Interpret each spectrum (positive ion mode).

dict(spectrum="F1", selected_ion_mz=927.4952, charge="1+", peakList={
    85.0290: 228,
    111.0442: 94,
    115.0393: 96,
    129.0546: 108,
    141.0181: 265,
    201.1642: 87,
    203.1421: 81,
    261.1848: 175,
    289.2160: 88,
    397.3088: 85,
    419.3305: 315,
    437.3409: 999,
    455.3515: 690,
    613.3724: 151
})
Ion C47H75O18+, likely [M+H]+ of C47H74O18; structure open. Estimated probability 0.94. It comes off at 6.1 min.
Annotated peaks: 85.0290 = C4H5O2+; 111.0442 = C6H7O2+; 115.0393 = C5H7O3+; 129.0546 = C6H9O3+; 141.0181 = C6H5O4+; 201.1642 = C15H21+; 203.1421 = C14H19O+; 261.1848 = C17H25O2+; 289.2160 = C19H29O2+; 397.3088 = C27H41O2+; 419.3305 = C30H43O+; 437.3409 = C30H45O2+; 455.3515 = C30H47O3+; 613.3724 = C36H53O8+

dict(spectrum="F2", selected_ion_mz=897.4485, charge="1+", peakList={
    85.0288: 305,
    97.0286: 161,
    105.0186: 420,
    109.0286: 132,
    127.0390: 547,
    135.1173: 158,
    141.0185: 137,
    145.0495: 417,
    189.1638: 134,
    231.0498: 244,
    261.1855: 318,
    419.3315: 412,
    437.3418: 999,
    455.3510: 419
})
The ion is C45H69O18+. Estimated probability 0.94. It comes off at 6.1 min.
Annotated peaks: 85.0288 = C4H5O2+; 97.0286 = C5H5O2+; 105.0186 = C3H5O4+; 109.0286 = C6H5O2+; 127.0390 = C6H7O3+; 135.1173 = C10H15+; 141.0185 = C6H5O4+; 145.0495 = C6H9O4+; 189.1638 = C14H21+; 231.0498 = C9H11O7+; 261.1855 = C17H25O2+; 419.3315 = C30H43O+; 437.3418 = C30H45O2+; 455.3510 = C30H47O3+

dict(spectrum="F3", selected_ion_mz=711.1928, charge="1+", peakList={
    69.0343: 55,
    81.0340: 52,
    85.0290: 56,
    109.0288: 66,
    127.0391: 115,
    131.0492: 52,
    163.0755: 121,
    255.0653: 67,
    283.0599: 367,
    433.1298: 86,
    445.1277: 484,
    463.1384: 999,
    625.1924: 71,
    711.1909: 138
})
Ion C35H35O16+, likely [M+H]+ of C35H34O16; structure open. Class: Isoflavonoids. Estimated probability 0.98. It comes off at 6.2 min.
Annotated peaks: 69.0343 = C4H5O+; 81.0340 = C5H5O+; 85.0290 = C4H5O2+; 109.0288 = C6H5O2+; 127.0391 = C6H7O3+; 131.0492 = C9H7O+; 163.0755 = C10H11O2+; 255.0653 = C15H11O4+; 283.0599 = C16H11O5+; 433.1298 = C25H21O7+; 445.1277 = C26H21O7+; 463.1384 = C26H23O8+; 625.1924 = C32H33O13+ (C3H2O3 lost); 711.1909 = precursor

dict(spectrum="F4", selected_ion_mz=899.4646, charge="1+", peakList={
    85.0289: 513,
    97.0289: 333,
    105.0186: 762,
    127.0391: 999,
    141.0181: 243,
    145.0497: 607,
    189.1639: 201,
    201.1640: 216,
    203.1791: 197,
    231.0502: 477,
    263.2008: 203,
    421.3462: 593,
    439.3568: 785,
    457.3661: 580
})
Ion C45H71O18+, likely [M+H]+ of C45H70O18; structure open. Estimated probability 0.95. It comes off at 6.2 min.
Annotated peaks: 85.0289 = C4H5O2+; 97.0289 = C5H5O2+; 105.0186 = C3H5O4+; 127.0391 = C6H7O3+; 141.0181 = C6H5O4+; 145.0497 = C6H9O4+; 189.1639 = C14H21+; 201.1640 = C15H21+; 203.1791 = C15H23+; 231.0502 = C9H11O7+; 263.2008 = C17H27O2+; 421.3462 = C30H45O+; 439.3568 = C30H47O2+; 457.3661 = C30H49O3+

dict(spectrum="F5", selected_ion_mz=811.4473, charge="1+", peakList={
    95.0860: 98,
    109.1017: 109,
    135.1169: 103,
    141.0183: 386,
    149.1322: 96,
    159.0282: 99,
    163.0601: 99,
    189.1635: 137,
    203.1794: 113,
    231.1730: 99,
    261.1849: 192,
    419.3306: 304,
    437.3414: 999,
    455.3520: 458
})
Ion C42H67O15+, likely [M+H]+ of C42H66O15; structure open. Estimated probability 0.81. It comes off at 6.2 min.
Candidates for C42H66O15 [M+H]+, with the chance of each: Azukisaponin III, CC1(C(=O)O)CCC2(C)CCC3(C)C(=CCC4C5(C)CCC(OC6OC(C(=O)O)C(O)C(O)C6OC6OC(CO)C(O)C(O)C6O)C(C)(CO)C5CCC43C)C2C1, p=12%; none of these, p=88%
Annotated peaks: 95.0860 = C7H11+; 109.1017 = C8H13+; 135.1169 = C10H15+; 141.0183 = C6H5O4+; 149.1322 = C11H17+; 159.0282 = C6H7O5+; 163.0601 = C6H11O5+; 189.1635 = C14H21+; 203.1794 = C15H23+; 261.1849 = C17H25O2+; 419.3306 = C30H43O+; 437.3414 = C30H45O2+; 455.3520 = C30H47O3+

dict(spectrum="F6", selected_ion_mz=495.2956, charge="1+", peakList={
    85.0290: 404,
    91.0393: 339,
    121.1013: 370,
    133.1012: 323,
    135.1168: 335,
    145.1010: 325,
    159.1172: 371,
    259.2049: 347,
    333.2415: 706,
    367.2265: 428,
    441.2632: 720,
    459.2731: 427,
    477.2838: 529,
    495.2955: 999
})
Best ion formula, uncertain: C27H43O8+. Estimated probability 0.81. It comes off at 6.4 min.
Annotated peaks: 85.0290 = C4H5O2+; 91.0393 = C3H7O3+; 121.1013 = C9H13+; 133.1012 = C10H13+; 135.1168 = C10H15+; 145.1010 = C11H13+; 159.1172 = C12H15+; 259.2049 = C18H27O+; 333.2415 = C21H33O3+; 367.2265 = C24H31O3+; 441.2632 = C27H37O5+ (3 H2O lost); 459.2731 = C27H39O6+ (2 H2O lost); 477.2838 = C27H41O7+ (H2O lost); 495.2955 = precursor

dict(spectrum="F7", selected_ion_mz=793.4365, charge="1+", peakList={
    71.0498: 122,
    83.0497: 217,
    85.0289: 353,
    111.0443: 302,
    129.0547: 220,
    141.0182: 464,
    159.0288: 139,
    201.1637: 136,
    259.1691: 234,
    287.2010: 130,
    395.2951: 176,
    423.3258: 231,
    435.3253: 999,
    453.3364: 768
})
The ion is C42H65O14+. Estimated probability 0.97. It comes off at 6.6 min.
Annotated peaks: 71.0498 = C4H7O+; 83.0497 = C5H7O+; 85.0289 = C4H5O2+; 111.0443 = C6H7O2+; 129.0547 = C6H9O3+; 141.0182 = C6H5O4+; 159.0288 = C6H7O5+; 201.1637 = C15H21+; 259.1691 = C17H23O2+; 287.2010 = C19H27O2+; 395.2951 = C27H39O2+; 423.3258 = C29H43O2+; 435.3253 = C30H43O2+; 453.3364 = C30H45O3+

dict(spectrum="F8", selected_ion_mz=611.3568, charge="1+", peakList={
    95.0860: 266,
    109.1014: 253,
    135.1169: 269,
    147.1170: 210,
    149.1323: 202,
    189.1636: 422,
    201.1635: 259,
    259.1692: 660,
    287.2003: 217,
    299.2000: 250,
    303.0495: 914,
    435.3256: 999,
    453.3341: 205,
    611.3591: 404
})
The ion is C36H51O8+. Estimated probability 0.93. It comes off at 6.6 min.
Annotated peaks: 95.0860 = C7H11+; 109.1014 = C8H13+; 135.1169 = C10H15+; 147.1170 = C11H15+; 149.1323 = C11H17+; 189.1636 = C14H21+; 201.1635 = C15H21+; 259.1692 = C17H23O2+; 287.2003 = C19H27O2+; 299.2000 = C20H27O2+; 303.0495 = C15H11O7+; 435.3256 = C30H43O2+; 611.3591 = precursor

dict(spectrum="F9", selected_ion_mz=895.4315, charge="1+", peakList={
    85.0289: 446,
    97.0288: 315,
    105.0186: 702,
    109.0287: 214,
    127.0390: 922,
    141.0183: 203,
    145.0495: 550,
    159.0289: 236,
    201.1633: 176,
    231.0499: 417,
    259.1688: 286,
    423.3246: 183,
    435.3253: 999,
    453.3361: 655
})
The ion is C45H67O18+. Estimated probability 0.95. It comes off at 6.7 min.
Annotated peaks: 85.0289 = C4H5O2+; 97.0288 = C5H5O2+; 105.0186 = C3H5O4+; 109.0287 = C6H5O2+; 127.0390 = C6H7O3+; 141.0183 = C6H5O4+; 145.0495 = C6H9O4+; 159.0289 = C6H7O5+; 201.1633 = C15H21+; 231.0499 = C9H11O7+; 259.1688 = C17H23O2+; 423.3246 = C29H43O2+; 435.3253 = C30H43O2+; 453.3361 = C30H45O3+

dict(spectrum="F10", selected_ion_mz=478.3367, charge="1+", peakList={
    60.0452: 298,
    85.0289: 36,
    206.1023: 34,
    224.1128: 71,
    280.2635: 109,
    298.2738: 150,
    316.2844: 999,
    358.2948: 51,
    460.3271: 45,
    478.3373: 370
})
The ion is C24H48NO8+. Class: Sphingolipids. Estimated probability 0.96. It comes off at 6.7 min.
Annotated peaks: 60.0452 = C2H6NO+; 224.1128 = C8H18NO6+; 280.2635 = C18H34NO+; 298.2738 = C18H36NO2+; 316.2844 = C18H38NO3+; 358.2948 = C20H40NO4+; 460.3271 = C24H46NO7+ (H2O lost); 478.3373 = precursor

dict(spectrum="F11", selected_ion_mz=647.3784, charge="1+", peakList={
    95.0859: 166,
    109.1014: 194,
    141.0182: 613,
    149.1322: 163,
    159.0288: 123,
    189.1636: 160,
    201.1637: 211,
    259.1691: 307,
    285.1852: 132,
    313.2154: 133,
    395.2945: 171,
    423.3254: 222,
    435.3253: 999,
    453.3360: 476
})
The ion is C36H55O10+. Estimated probability 0.99. It comes off at 6.8 min.
Annotated peaks: 95.0859 = C7H11+; 109.1014 = C8H13+; 141.0182 = C6H5O4+; 149.1322 = C11H17+; 159.0288 = C6H7O5+; 189.1636 = C14H21+; 201.1637 = C15H21+; 259.1691 = C17H23O2+; 285.1852 = C19H25O2+; 313.2154 = C21H29O2+; 395.2945 = C27H39O2+; 423.3254 = C29H43O2+; 435.3253 = C30H43O2+; 453.3360 = C30H45O3+

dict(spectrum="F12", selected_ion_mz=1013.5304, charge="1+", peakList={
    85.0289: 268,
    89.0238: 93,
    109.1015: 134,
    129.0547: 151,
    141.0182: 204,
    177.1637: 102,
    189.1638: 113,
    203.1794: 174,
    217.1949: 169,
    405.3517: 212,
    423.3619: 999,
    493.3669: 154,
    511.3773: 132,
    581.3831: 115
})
The ion is C51H81O20+. Estimated probability 0.93. It comes off at 6.8 min.
Candidates for C51H80O20 [M+H]+, with the chance of each: CC1OC(OC2C(OC3C(OC4CCC5(C)C(CCC6(C)C5CC=C5C7CC(C)(C)CC(OC=CC(=O)O)C7(C)CCC56C)C4(C)CO)OC(C(=O)O)C(O)C3O)OC(CO)C(O)C2O)C(O)C(O)C1O, p=20%; none of these, p=80%
Annotated peaks: 85.0289 = C4H5O2+; 89.0238 = C3H5O3+; 109.1015 = C8H13+; 129.0547 = C6H9O3+; 141.0182 = C6H5O4+; 177.1637 = C13H21+; 189.1638 = C14H21+; 203.1794 = C15H23+; 217.1949 = C16H25+; 405.3517 = C30H45+; 423.3619 = C30H47O+; 493.3669 = C33H49O3+; 511.3773 = C33H51O4+; 581.3831 = C36H53O6+

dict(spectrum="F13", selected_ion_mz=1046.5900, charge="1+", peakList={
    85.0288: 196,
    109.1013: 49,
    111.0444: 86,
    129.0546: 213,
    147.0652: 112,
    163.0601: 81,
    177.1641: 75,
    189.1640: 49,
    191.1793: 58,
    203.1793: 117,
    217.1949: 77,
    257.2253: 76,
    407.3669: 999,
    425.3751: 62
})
Ion C52H88NO20+, likely [M+NH4]+ of C52H84O20; structure open. Estimated probability 0.92. It comes off at 6.9 min.
Annotated peaks: 85.0288 = C4H5O2+; 109.1013 = C8H13+; 111.0444 = C6H7O2+; 129.0546 = C6H9O3+; 147.0652 = C6H11O4+; 163.0601 = C6H11O5+; 177.1641 = C13H21+; 189.1640 = C14H21+; 191.1793 = C14H23+; 203.1793 = C15H23+; 217.1949 = C16H25+; 257.2253 = C19H29+; 407.3669 = C30H47+

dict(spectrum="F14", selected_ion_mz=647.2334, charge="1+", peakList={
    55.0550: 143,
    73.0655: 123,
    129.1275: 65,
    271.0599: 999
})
Best ion formula, uncertain: C32H39O14+. Class: Isoflavonoids. Estimated probability 0.85. It comes off at 6.9 min.
Annotated peaks: 55.0550 = C4H7+; 73.0655 = C4H9O+; 129.1275 = C8H17O+; 271.0599 = C15H11O5+

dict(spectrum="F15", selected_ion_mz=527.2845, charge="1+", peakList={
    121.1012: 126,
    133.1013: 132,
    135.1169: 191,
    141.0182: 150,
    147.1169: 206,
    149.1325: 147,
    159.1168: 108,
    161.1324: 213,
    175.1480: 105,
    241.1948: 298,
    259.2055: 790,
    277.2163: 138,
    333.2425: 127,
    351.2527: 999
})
The ion is C27H43O10+. Estimated probability 0.93. It comes off at 6.9 min.
Annotated peaks: 121.1012 = C9H13+; 133.1013 = C10H13+; 135.1169 = C10H15+; 141.0182 = C6H5O4+; 147.1169 = C11H15+; 149.1325 = C11H17+; 159.1168 = C12H15+; 161.1324 = C12H17+; 175.1480 = C13H19+; 241.1948 = C18H25+; 259.2055 = C18H27O+; 277.2163 = C18H29O2+; 333.2425 = C21H33O3+; 351.2527 = C21H35O4+

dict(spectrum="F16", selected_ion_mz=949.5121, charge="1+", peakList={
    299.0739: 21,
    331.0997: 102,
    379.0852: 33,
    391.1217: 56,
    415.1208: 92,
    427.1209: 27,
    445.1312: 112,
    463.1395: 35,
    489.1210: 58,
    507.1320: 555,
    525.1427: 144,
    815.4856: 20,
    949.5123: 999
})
[M+Na]+ of C48H78O17; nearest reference CC1OC(OC2C(OC3C(OC4CCC5(C)C(CCC6(C)C5CC=C5C7CC(C)(C)CC(O)C7(C)CCC56C)C4(C)C)OC(C(=O)O)C(O)C3O)OC(CO)C(O)C2O)C(O)C(O)C1O, or a close isomer. Compound class: Lipids and lipid-like molecules / Prenol lipids. It comes off at 7.0 min.
Annotated peaks: 299.0739 = C11H16NaO8+; 331.0997 = C12H20NaO9+; 379.0852 = C12H20NaO12+; 415.1208 = C16H24NaO11+; 427.1209 = C17H24NaO11+; 445.1312 = C17H26NaO12+; 463.1395 = C26H23O8+; 489.1210 = C18H26NaO14+; 507.1320 = C18H28NaO15+; 949.5123 = precursor

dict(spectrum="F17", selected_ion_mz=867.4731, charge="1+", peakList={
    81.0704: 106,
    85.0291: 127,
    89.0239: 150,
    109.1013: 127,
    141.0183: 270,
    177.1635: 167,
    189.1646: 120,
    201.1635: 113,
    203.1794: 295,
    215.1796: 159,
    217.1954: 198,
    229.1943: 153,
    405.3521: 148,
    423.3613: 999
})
The ion is C45H71O16+. Estimated probability 0.93. It comes off at 7.1 min.
Annotated peaks: 81.0704 = C6H9+; 85.0291 = C4H5O2+; 89.0239 = C3H5O3+; 109.1013 = C8H13+; 141.0183 = C6H5O4+; 177.1635 = C13H21+; 189.1646 = C14H21+; 201.1635 = C15H21+; 203.1794 = C15H23+; 215.1796 = C16H23+; 217.1954 = C16H25+; 229.1943 = C17H25+; 405.3521 = C30H45+; 423.3613 = C30H47O+

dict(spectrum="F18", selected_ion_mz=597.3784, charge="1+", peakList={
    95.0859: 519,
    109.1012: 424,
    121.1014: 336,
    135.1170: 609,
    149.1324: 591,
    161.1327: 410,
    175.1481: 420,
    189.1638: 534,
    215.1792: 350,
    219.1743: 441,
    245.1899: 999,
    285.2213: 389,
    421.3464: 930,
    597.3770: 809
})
The ion is C36H53O7+. Estimated probability 0.99. It comes off at 7.1 min.
Annotated peaks: 95.0859 = C7H11+; 109.1012 = C8H13+; 121.1014 = C9H13+; 135.1170 = C10H15+; 149.1324 = C11H17+; 161.1327 = C12H17+; 175.1481 = C13H19+; 189.1638 = C14H21+; 215.1792 = C16H23+; 219.1743 = C15H23O+; 245.1899 = C17H25O+; 285.2213 = C20H29O+; 421.3464 = C30H45O+; 597.3770 = precursor

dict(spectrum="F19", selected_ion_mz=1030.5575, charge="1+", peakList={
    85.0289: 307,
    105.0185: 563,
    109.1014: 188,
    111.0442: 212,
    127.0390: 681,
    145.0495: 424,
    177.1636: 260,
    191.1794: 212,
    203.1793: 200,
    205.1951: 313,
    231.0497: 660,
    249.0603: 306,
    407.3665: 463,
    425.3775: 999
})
Ion C51H84NO20+, likely [M+NH4]+ of C51H80O20; structure open. Class: Prenol lipids. Estimated probability 0.99. It comes off at 7.1 min.
Annotated peaks: 85.0289 = C4H5O2+; 105.0185 = C3H5O4+; 109.1014 = C8H13+; 111.0442 = C6H7O2+; 127.0390 = C6H7O3+; 145.0495 = C6H9O4+; 177.1636 = C13H21+; 191.1794 = C14H23+; 203.1793 = C15H23+; 205.1951 = C15H25+; 231.0497 = C9H11O7+; 249.0603 = C9H13O8+; 407.3665 = C30H47+; 425.3775 = C30H49O+

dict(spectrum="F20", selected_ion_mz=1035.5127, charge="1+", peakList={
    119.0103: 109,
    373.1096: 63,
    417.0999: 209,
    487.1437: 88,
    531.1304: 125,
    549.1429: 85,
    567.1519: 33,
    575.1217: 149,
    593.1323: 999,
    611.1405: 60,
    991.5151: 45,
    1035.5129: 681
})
Ion C51H80NaO20+, likely [M+Na]+ of C51H80O20; structure open. Class: Prenol lipids. Estimated probability 0.96. It comes off at 7.1 min.
Annotated peaks: 119.0103 = C5H4NaO2+; 373.1096 = C14H22NaO10+; 417.0999 = C15H22NaO12+; 611.1405 = C21H32NaO19+; 1035.5129 = precursor

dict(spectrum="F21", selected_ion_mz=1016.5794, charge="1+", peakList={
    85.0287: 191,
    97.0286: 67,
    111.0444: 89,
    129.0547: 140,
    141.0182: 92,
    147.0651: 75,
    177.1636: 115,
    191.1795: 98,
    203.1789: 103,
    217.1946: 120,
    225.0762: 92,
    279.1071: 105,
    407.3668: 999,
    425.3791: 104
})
Ion C51H86NO19+, likely [M+NH4]+ of C51H82O19; structure open. Estimated probability 0.97. It comes off at 7.2 min.
Annotated peaks: 85.0287 = C4H5O2+; 97.0286 = C5H5O2+; 111.0444 = C6H7O2+; 129.0547 = C6H9O3+; 141.0182 = C6H5O4+; 147.0651 = C6H11O4+; 177.1636 = C13H21+; 191.1795 = C14H23+; 203.1789 = C15H23+; 217.1946 = C16H25+; 225.0762 = C11H13O5+; 279.1071 = C11H19O8+; 407.3668 = C30H47+; 425.3791 = C30H49O+

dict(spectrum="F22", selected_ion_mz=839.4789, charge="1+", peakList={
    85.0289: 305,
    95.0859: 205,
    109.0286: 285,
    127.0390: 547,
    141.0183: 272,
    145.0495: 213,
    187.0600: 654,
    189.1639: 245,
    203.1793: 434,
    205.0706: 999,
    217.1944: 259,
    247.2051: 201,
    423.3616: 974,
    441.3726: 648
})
Ion C44H71O15+, likely [M+H]+ of C44H70O15; structure open. Estimated probability 0.93. It comes off at 7.2 min.
Annotated peaks: 85.0289 = C4H5O2+; 95.0859 = C7H11+; 109.0286 = C6H5O2+; 127.0390 = C6H7O3+; 141.0183 = C6H5O4+; 145.0495 = C6H9O4+; 187.0600 = C8H11O5+; 189.1639 = C14H21+; 203.1793 = C15H23+; 205.0706 = C8H13O6+; 217.1944 = C16H25+; 247.2051 = C17H27O+; 423.3616 = C30H47O+; 441.3726 = C30H49O2+

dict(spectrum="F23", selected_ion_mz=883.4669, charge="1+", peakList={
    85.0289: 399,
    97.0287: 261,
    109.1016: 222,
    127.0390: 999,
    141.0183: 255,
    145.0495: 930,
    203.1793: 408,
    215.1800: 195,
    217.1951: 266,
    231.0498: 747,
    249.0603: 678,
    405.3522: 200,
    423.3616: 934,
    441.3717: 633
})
Ion C45H71O17+, likely [M+H]+ of C45H70O17; structure open. Estimated probability 0.95. It comes off at 7.2 min.
Annotated peaks: 85.0289 = C4H5O2+; 97.0287 = C5H5O2+; 109.1016 = C8H13+; 127.0390 = C6H7O3+; 141.0183 = C6H5O4+; 145.0495 = C6H9O4+; 203.1793 = C15H23+; 215.1800 = C16H23+; 217.1951 = C16H25+; 231.0498 = C9H11O7+; 249.0603 = C9H13O8+; 405.3522 = C30H45+; 423.3616 = C30H47O+; 441.3717 = C30H49O2+

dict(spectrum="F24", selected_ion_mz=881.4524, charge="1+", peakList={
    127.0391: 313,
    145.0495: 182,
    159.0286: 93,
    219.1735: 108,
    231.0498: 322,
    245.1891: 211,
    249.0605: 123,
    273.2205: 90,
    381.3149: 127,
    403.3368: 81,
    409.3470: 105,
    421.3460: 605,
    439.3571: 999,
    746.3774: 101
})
Ion C45H69O17+, likely [M+H]+ of C45H68O17; structure open. Estimated probability 0.92. It comes off at 7.2 min.
Annotated peaks: 127.0391 = C6H7O3+; 145.0495 = C6H9O4+; 159.0286 = C6H7O5+; 219.1735 = C15H23O+; 231.0498 = C9H11O7+; 245.1891 = C17H25O+; 249.0605 = C9H13O8+; 273.2205 = C19H29O+; 381.3149 = C27H41O+; 403.3368 = C30H43+; 409.3470 = C29H45O+; 421.3460 = C30H45O+; 439.3571 = C30H47O2+

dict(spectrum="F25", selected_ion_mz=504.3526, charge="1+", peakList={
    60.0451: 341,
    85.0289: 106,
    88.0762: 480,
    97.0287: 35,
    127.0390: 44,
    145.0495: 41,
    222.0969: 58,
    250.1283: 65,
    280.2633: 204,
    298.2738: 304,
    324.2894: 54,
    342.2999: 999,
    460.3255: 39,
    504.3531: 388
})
Formula only (level 4): C26H49NO8, [M+H]+. It comes off at 7.3 min.
Annotated peaks: 60.0451 = C2H6NO+; 85.0289 = C4H5O2+; 88.0762 = C4H10NO+; 127.0390 = C6H7O3+; 145.0495 = C6H9O4+; 222.0969 = C8H16NO6+; 250.1283 = C10H20NO6+; 280.2633 = C18H34NO+; 298.2738 = C18H36NO2+; 324.2894 = C20H38NO2+; 342.2999 = C20H40NO3+; 504.3531 = precursor

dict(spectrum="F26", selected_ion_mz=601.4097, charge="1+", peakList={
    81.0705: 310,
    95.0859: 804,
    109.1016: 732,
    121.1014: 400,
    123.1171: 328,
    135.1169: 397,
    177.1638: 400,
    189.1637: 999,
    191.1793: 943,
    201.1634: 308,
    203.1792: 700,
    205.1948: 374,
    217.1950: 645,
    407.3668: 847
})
The ion is C36H57O7+. Class: Prenol lipids. Estimated probability 0.99. It comes off at 7.3 min.
Candidates, with the chance of each: CC1(C)CCC2(C(=O)OC3OC(CO)C(O)C(O)C3O)CCC3(C)C(=CCC4C5(C)CCC(O)C(C)(C)C5CCC43C)C2C1 as [M+H-H2O]+, p=26%; Vitalboside A, CC1(C)CCC2(C(=O)O)CCC3(C)C(=CCC4C5(C)CCC(OC6OC(CO)C(O)C(O)C6O)C(C)(C)C5CCC43C)C2C1 as [M+H-H2O]+, p=3%; CC1(C)CCC2(C(=O)O)C(O)CC3(C)C(=CCC4C5(C)CCC(OC(=O)CC(C)(C)C(=O)O)C(C)(C)C5CCC43C)C2C1 as [M+H]+, p=3%; none of these, p=68%
Annotated peaks: 81.0705 = C6H9+; 95.0859 = C7H11+; 109.1016 = C8H13+; 121.1014 = C9H13+; 123.1171 = C9H15+; 135.1169 = C10H15+; 177.1638 = C13H21+; 189.1637 = C14H21+; 191.1793 = C14H23+; 201.1634 = C15H21+; 203.1792 = C15H23+; 205.1948 = C15H25+; 217.1950 = C16H25+; 407.3668 = C30H47+

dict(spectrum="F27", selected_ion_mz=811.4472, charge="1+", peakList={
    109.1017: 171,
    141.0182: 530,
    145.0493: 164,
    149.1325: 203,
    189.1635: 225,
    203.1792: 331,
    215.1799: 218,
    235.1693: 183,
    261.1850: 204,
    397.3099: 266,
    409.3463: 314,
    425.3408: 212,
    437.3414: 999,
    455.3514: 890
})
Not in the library, but it fragments like (3beta,5xi,9xi)-3-{[2-O-(beta-D-Glucopyranosyl)-beta-D-glucopyranosyl]oxy}-23-hydroxyolean-12-en-28-oic acid (CC1(C)CCC2(C(=O)O)CCC3(C)C(=CCC4C5(C)CCC(OC6OC(CO)C(O)C(O)C6OC6OC(CO)C(O)C(O)C6O)C(C)(CO)C5CCC43C)C2C1) offset by +13.9793 = +O -H2. Formula C42H66O15, [M+H]+. Reads as CH2 oxidized to a carbonyl. Treat the relationship as a lead only. It comes off at 7.4 min.
Annotated peaks: 109.1017 = C8H13+; 141.0182 = C6H5O4+; 145.0493 = C6H9O4+; 149.1325 = C11H17+; 189.1635 = C14H21+; 203.1792 = C15H23+; 215.1799 = C16H23+; 235.1693 = C15H23O2+; 261.1850 = C17H25O2+; 397.3099 = C27H41O2+; 409.3463 = C29H45O+; 425.3408 = C29H45O2+; 437.3414 = C30H45O2+; 455.3514 = C30H47O3+

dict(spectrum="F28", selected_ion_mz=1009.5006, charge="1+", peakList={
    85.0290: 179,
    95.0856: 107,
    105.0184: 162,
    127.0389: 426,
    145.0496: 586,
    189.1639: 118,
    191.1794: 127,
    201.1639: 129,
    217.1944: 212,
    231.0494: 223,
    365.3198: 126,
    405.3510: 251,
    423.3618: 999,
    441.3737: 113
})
The ion is C51H77O20+. Another ion of the same compound would help confirm this. Estimated probability 0.90. It comes off at 7.4 min.
Annotated peaks: 85.0290 = C4H5O2+; 95.0856 = C7H11+; 105.0184 = C3H5O4+; 127.0389 = C6H7O3+; 145.0496 = C6H9O4+; 189.1639 = C14H21+; 191.1794 = C14H23+; 201.1639 = C15H21+; 217.1944 = C16H25+; 231.0494 = C9H11O7+; 365.3198 = C27H41+; 405.3510 = C30H45+; 423.3618 = C30H47O+; 441.3737 = C30H49O2+

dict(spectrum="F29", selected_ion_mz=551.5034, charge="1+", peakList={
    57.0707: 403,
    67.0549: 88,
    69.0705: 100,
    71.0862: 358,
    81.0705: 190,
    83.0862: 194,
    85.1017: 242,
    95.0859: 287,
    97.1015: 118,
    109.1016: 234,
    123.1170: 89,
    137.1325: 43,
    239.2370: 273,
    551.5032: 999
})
The ion is C35H67O4+. Class: Glycerolipids. Estimated probability 1.00. It comes off at 7.4 min.
Annotated peaks: 57.0707 = C4H9+; 67.0549 = C5H7+; 69.0705 = C5H9+; 71.0862 = C5H11+; 81.0705 = C6H9+; 83.0862 = C6H11+; 85.1017 = C6H13+; 95.0859 = C7H11+; 97.1015 = C7H13+; 109.1016 = C8H13+; 123.1170 = C9H15+; 137.1325 = C10H17+; 239.2370 = C16H31O+; 551.5032 = precursor

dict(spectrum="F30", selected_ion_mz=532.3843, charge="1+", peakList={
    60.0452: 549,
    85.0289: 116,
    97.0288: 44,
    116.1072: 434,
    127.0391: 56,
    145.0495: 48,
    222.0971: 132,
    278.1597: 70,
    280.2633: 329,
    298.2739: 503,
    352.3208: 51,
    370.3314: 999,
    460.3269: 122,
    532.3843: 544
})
Best ion formula, uncertain: C28H54NO8+. Estimated probability 0.81. It comes off at 7.5 min.
Annotated peaks: 60.0452 = C2H6NO+; 85.0289 = C4H5O2+; 97.0288 = C5H5O2+; 116.1072 = C6H14NO+; 127.0391 = C6H7O3+; 145.0495 = C6H9O4+; 222.0971 = C8H16NO6+; 278.1597 = C12H24NO6+; 280.2633 = C18H34NO+; 298.2739 = C18H36NO2+; 352.3208 = C22H42NO2+; 370.3314 = C22H44NO3+; 460.3269 = C24H46NO7+ (C4H8O lost); 532.3843 = precursor

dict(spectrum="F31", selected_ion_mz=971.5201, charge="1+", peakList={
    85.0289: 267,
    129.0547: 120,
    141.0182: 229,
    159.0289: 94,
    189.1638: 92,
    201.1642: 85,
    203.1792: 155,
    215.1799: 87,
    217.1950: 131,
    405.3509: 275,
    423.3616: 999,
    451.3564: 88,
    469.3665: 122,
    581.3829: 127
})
Ion C49H79O19+, likely [M+H]+ of C49H78O19; structure open. Estimated probability 0.97. It comes off at 7.5 min.
Annotated peaks: 85.0289 = C4H5O2+; 129.0547 = C6H9O3+; 141.0182 = C6H5O4+; 159.0289 = C6H7O5+; 189.1638 = C14H21+; 201.1642 = C15H21+; 203.1792 = C15H23+; 215.1799 = C16H23+; 217.1950 = C16H25+; 405.3509 = C30H45+; 423.3616 = C30H47O+; 451.3564 = C31H47O2+; 469.3665 = C31H49O3+; 581.3829 = C36H53O6+

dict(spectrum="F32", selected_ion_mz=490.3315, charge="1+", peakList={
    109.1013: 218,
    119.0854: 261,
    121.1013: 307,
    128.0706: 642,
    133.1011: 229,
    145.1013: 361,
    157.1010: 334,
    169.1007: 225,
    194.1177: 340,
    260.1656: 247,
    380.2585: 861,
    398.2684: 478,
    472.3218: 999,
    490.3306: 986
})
The ion is best explained as C32H44NO3+. It comes off at 7.6 min.
Annotated peaks: 109.1013 = C8H13+; 119.0854 = C9H11+; 121.1013 = C9H13+; 128.0706 = C6H10NO2+; 133.1011 = C10H13+; 145.1013 = C11H13+; 157.1010 = C12H13+; 169.1007 = C13H13+; 194.1177 = C11H16NO2+; 260.1656 = C16H22NO2+; 380.2585 = C25H34NO2+; 398.2684 = C25H36NO3+ (C7H8 lost); 472.3218 = C32H42NO2+ (H2O lost); 490.3306 = precursor

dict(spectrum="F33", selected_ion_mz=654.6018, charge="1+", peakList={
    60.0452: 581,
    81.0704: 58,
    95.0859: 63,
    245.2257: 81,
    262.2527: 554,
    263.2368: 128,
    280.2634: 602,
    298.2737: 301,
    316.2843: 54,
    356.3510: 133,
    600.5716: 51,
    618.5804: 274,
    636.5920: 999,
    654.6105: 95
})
Ion C40H80NO5+, likely [M+H]+ of C40H79NO5; structure open. Class: Sphingolipids. Estimated probability 1.00. It comes off at 7.9 min.
Annotated peaks: 60.0452 = C2H6NO+; 81.0704 = C6H9+; 95.0859 = C7H11+; 245.2257 = C18H29+; 262.2527 = C18H32N+; 263.2368 = C18H31O+; 280.2634 = C18H34NO+; 298.2737 = C18H36NO2+; 316.2843 = C18H38NO3+; 356.3510 = C22H46NO2+; 600.5716 = C40H74NO2+ (3 H2O lost); 618.5804 = C40H76NO3+ (2 H2O lost); 636.5920 = C40H78NO4+ (H2O lost); 654.6105 = precursor

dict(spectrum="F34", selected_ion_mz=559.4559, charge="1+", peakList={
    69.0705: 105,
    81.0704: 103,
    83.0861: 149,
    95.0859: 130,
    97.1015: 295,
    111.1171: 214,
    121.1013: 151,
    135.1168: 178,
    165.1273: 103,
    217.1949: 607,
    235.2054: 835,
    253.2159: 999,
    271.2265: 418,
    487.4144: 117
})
Ion C32H63O7+, likely [M+H]+ of C32H62O7; structure open. Estimated probability 0.93. It comes off at 8.1 min.
Candidates for C32H62O7 [M+H]+, with the chance of each: O=C(O)CCCCCCCCC(O)CCCCCCOC(=O)CCCCCCCCC(O)CCCCCCO, p=17%; O=C(O)CCCCCCCCC(CCCCCCO)OC(=O)CCCCCCCCC(O)CCCCCCO, p=6%; none of these, p=77%
Annotated peaks: 69.0705 = C5H9+; 81.0704 = C6H9+; 83.0861 = C6H11+; 95.0859 = C7H11+; 97.1015 = C7H13+; 111.1171 = C8H15+; 121.1013 = C9H13+; 135.1168 = C10H15+; 165.1273 = C11H17O+; 217.1949 = C16H25+; 235.2054 = C16H27O+; 253.2159 = C16H29O2+; 271.2265 = C16H31O3+; 487.4144 = C32H55O3+ (H8O4 lost)

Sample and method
Organism or sample type: Pueraria montana
MS platform: Orbitrap Fusion
Setting: botanical garden, adult live plants
Study: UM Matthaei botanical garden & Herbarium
Keywords: Plant peptides
